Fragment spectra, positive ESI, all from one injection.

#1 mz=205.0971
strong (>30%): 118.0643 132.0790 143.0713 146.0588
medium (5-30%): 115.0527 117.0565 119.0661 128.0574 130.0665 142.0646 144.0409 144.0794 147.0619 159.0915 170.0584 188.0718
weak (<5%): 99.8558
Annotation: Tryptophan, C11H12N2O2, [M+H]+, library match (level 2). SMILES C(N)(Cc1c[nH]c2ccccc12)C(=O)O No standard was run, so an isomer is possible. Belongs to Organoheterocyclic compounds / Indoles and derivatives. Retention 0.9 min.
Peak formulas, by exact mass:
m/z 170.0584 C11H8NO+ (loss of H2O + NH3)
m/z 159.0915 C10H11N2+ tryptophan immonium
m/z 146.0588 C9H8NO+ (loss of C2H5NO)
m/z 144.0794 C10H10N+ (loss of CH3NO2)
m/z 143.0713 C10H9N+•
m/z 142.0646 C10H8N+ (loss of CH5NO2)
m/z 118.0643 C8H8N+ (*c1c[nH]c2ccccc12)
m/z 117.0565 C8H7N+•
m/z 115.0527 C9H7+ (loss of C2H6N2O2)

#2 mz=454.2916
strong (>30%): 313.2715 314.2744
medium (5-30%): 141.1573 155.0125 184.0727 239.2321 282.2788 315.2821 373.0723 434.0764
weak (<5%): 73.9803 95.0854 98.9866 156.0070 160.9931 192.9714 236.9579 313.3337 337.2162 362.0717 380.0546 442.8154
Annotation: Ion formula C21H45NO7P+; adduct and structure open. Likely class: Glycerophospholipids. Retention 8.6 min.
Peak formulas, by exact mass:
m/z 313.2715 C19H37O3+
m/z 282.2788 C18H36NO+
m/z 95.0854 C7H11+

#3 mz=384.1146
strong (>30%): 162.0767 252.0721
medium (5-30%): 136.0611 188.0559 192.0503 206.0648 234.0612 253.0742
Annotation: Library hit: S-N6-succinyladenosine; C14H17N5O8; [M+H]+; O=C(O)CC(Nc1ncnc2c1ncn2C1OC(CO)C(O)C1O)C(=O)O. Class: Nucleosides, nucleotides, and analogues / Purine nucleosides. Retention 0.6 min.
Peak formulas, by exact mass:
m/z 252.0721 C9H10N5O4+ (*n1cnc2c(NC(CC(=O)O)C(=O)O)ncnc21)
m/z 206.0648 C7H12NO6+

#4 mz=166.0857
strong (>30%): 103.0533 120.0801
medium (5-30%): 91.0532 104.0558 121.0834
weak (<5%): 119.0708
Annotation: Level 2: Phenylalanine | C9H11NO2 | [M+H]+ | NC(Cc1ccccc1)C(=O)O. (Carboxylic acids and derivatives). Retention 0.5 min.
Peak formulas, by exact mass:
m/z 120.0801 C8H10N+ phenylalanine immonium
m/z 103.0533 C8H7+ (loss of CH5NO2)
m/z 91.0532 C7H7+ benzyl/tropylium

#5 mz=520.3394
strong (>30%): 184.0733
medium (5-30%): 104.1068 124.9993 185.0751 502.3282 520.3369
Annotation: [M+H]+ of LPC 18:2, C26H50NO7P (rule-based lipid annotation). Double-bond position and branching are not determined. Retention 8.5 min.
Peak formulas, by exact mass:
m/z 520.3369 C26H51NO7P+ precursor
m/z 502.3282 C26H49NO6P+ (loss of H2O)
m/z 124.9993 C2H6O4P+
m/z 104.1068 C5H14NO+

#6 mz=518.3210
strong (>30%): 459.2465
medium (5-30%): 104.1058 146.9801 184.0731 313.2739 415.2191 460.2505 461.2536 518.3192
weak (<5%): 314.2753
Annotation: Lipid LPC 16:0 (C24H50NO7P, [M+Na]+); chains and positions are not fixed. Retention 8.7 min.
Peak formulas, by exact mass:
m/z 518.3192 C24H50NNaO7P+ precursor
m/z 459.2465 C21H41NaO7P+ (loss of C3H9N)
m/z 415.2191 C19H37NaO6P+
m/z 313.2739 C19H37O3+
m/z 146.9801 C2H5NaO4P+
m/z 104.1058 C5H14NO+

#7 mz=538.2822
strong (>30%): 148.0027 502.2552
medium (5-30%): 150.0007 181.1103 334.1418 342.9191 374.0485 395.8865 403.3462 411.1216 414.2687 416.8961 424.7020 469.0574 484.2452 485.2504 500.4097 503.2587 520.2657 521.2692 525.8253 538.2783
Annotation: Ion formula C26H45NNaO7S+; adduct and structure open. Likely class: Steroids and steroid derivatives. Retention 5.1 min.
Peak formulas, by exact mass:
m/z 538.2783 C26H45NNaO7S+ precursor
m/z 520.2657 C26H43NNaO6S+ (loss of H2O)
m/z 485.2504 C23H42NaO7S+ (loss of C3H3N)
m/z 414.2687 C22H40NO4S+
m/z 334.1418 C16H25NNaO3S+
m/z 181.1103 C10H15NO2+•

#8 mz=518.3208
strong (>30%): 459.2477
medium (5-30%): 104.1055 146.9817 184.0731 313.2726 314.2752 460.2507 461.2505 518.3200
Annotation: Lipid LPC 16:0 (C24H50NO7P, [M+Na]+); chains and positions are not fixed. Retention 8.7 min.
Peak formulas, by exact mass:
m/z 518.3200 C24H50NNaO7P+ precursor
m/z 459.2477 C21H41NaO7P+ (loss of C3H9N)
m/z 313.2726 C19H37O3+
m/z 146.9817 C2H5NaO4P+
m/z 104.1055 C5H14NO+

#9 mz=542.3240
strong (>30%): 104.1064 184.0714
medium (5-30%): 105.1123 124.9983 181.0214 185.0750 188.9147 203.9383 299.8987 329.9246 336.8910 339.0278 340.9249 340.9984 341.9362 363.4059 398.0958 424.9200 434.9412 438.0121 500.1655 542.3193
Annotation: Level 3: LPC 20:5 | C28H48NO7P | [M+H]+. Retention 8.2 min.
Peak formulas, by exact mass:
m/z 542.3193 C28H49NO7P+ precursor
m/z 124.9983 C2H6O4P+
m/z 104.1064 C5H14NO+

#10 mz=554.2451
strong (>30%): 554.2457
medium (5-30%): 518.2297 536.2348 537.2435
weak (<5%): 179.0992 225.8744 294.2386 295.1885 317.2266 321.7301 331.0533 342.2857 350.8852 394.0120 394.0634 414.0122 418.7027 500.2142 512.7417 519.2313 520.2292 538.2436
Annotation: Level 4: C27H33FN7O3P | [M+H]+. Retention 5.7 min.
Peak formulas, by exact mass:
m/z 554.2457 C27H34FN7O3P+ precursor
m/z 331.0533 C20H12O3P+

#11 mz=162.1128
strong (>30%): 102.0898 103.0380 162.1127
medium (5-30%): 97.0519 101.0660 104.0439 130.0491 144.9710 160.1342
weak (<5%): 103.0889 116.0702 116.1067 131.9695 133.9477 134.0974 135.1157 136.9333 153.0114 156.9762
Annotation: Ion formula C7H16NO3+; adduct and structure open. Retention 0.3 min.
Peak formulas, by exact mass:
m/z 162.1127 C7H16NO3+ precursor
m/z 116.1067 C6H14NO+ (loss of CH2O2)
m/z 116.0702 C5H10NO2+ (loss of C2H6O)
m/z 103.0380 C4H7O3+ (loss of C3H9N)
m/z 102.0898 C5H12NO+ (loss of C2H4O2)

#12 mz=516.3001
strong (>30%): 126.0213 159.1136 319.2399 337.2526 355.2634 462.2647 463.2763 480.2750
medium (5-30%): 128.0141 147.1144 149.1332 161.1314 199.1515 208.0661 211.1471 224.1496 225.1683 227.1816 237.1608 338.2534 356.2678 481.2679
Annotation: Ion formula C26H46NO7S+; adduct and structure open. Likely class: Steroids and steroid derivatives. Retention 5.2 min.
Peak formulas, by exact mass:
m/z 480.2750 C26H42NO5S+ (loss of 2 H2O)
m/z 463.2763 C26H41NO4S+•
m/z 462.2647 C26H40NO4S+ (loss of 3 H2O)
m/z 356.2678 C24H36O2+•
m/z 319.2399 C24H31+
m/z 227.1816 C14H27S+
m/z 224.1496 C9H22NO5+
m/z 211.1471 C16H19+
m/z 199.1515 C12H23S+
m/z 161.1314 C12H17+
m/z 149.1332 C11H17+
m/z 126.0213 C2H8NO3S+

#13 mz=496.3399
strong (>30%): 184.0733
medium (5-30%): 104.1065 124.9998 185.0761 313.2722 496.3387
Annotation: Level 3: LPC 16:0 | C24H50NO7P | [M+H]+. Retention 8.7 min.
Peak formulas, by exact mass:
m/z 496.3387 C24H51NO7P+ precursor
m/z 313.2722 C19H37O3+
m/z 124.9998 C2H6O4P+
m/z 104.1065 C5H14NO+

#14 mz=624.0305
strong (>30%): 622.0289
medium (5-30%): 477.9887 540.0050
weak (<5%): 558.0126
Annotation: Unknown. Retention 4.7 min.

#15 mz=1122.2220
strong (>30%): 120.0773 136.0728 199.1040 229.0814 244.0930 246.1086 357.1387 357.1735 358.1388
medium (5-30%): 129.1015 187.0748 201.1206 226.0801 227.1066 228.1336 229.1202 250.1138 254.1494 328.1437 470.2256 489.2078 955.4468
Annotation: No confident match or formula. Retention 7.1 min.

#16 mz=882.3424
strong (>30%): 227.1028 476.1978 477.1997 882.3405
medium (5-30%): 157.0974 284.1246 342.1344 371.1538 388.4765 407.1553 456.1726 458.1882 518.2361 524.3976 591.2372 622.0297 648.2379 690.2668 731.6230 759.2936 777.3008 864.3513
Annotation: Unassigned. Retention 2.6 min.

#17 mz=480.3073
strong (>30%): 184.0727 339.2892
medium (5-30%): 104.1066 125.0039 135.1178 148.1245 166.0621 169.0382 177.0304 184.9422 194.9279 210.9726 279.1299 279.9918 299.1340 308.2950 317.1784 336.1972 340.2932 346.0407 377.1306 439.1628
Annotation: Ion formula C23H47NO7P+; adduct and structure open. Likely class: Glycerophospholipids. Retention 8.9 min.
Peak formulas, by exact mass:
m/z 339.2892 C21H39O3+
m/z 308.2950 C20H38NO+
m/z 177.0304 C6H10O4P+
m/z 166.0621 C5H13NO3P+
m/z 104.1066 C5H14NO+

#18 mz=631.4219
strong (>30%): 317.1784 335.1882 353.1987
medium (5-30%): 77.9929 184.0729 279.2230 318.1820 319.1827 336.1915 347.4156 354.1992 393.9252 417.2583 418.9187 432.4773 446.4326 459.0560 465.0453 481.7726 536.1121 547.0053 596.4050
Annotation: Not annotated. Retention 8.9 min.

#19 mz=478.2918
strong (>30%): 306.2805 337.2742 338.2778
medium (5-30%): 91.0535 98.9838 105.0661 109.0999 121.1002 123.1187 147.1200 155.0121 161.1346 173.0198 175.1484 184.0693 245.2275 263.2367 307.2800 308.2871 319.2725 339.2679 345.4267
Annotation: Ion formula C23H45NO7P+; adduct and structure open. Likely class: Glycerophospholipids. Retention 8.4 min.
Peak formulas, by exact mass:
m/z 337.2742 C21H37O3+
m/z 306.2805 C20H36NO+
m/z 263.2367 C18H31O+
m/z 175.1484 C13H19+
m/z 173.0198 C3H10O6P+
m/z 121.1002 C9H13+
m/z 109.0999 C8H13+
m/z 98.9838 H4O4P+
m/z 91.0535 C7H7+

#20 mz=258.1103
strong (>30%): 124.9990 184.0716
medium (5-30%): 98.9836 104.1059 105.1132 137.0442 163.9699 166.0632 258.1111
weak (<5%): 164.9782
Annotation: Level 3: C8H20NO6P | [M+H]+ | Glycero-3-phosphocholine or isomer | C[N+](C)(C)CCOP(=O)([O-])OCC(O)CO. Compound class: Lipids and lipid-like molecules > Glycerophospholipids. Retention 0.3 min.
Peak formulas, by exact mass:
m/z 258.1111 C8H21NO6P+ precursor
m/z 166.0632 C5H13NO3P+ (loss of C3H8O3)
m/z 124.9990 C2H6O4P+
m/z 104.1059 C5H14NO+
m/z 98.9836 H4O4P+

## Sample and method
Organism: Mus musculus
Mass spectrometer: maXis
Preparation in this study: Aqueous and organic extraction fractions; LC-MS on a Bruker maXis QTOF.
Extract: aqueous
Data set: Mouse dataset
MassIVE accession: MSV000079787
